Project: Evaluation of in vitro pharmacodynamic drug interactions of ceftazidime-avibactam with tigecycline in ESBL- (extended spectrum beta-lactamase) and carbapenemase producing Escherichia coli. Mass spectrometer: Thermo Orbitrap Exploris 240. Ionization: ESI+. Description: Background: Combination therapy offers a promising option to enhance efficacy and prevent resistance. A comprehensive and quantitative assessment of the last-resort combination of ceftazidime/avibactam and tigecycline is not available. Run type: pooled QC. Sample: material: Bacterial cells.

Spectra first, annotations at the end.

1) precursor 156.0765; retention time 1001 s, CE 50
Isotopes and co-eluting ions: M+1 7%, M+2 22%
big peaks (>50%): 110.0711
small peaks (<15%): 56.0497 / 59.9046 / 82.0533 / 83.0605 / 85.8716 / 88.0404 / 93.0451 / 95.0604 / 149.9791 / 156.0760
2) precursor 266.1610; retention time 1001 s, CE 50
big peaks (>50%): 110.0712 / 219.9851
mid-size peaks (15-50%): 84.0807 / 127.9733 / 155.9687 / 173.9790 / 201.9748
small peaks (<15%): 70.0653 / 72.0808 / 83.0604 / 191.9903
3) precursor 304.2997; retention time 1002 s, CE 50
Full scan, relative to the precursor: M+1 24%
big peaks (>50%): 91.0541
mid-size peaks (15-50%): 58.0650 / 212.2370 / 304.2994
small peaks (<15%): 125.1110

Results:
1 (156.0765): Putatively histidine (C6H9N3O2, [M+H]+): NC(Cc1cnc[nH]1)C(=O)O.
Assigned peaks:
  156.0760 precursor
  110.0711 C5H8N3+ histidine immonium
  95.0604 C5H7N2+ (loss of CH3NO2)
  93.0451 C5H5N2+ (loss of CH5NO2)
  83.0605 C4H7N2+ (loss of C2H3NO2)
  56.0497 C3H6N+
2 (266.1610): Composition C12H20N5O2+; not identified further. Another ion of the same compound would help confirm this.
Assigned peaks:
  110.0712 C5H8N3+
  84.0807 C5H10N+
  83.0604 C4H7N2+
  72.0808 C4H10N+
  70.0653 C4H8N+
3 (304.2997): Benzododecinium, CCCCCCCCCCCC[N+](C)(C)Cc1ccccc1 or a close isomer (C21H38N, [M]+).
Assigned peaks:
  304.2994 precursor
  212.2370 C14H30N+ (loss of C7H8)
  91.0541 C7H7+
  58.0650 C3H8N+
Structure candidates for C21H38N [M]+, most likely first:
  0.97 Benzododecinium, CCCCCCCCCCCC[N+](C)(C)Cc1ccccc1
  0.03 not listed
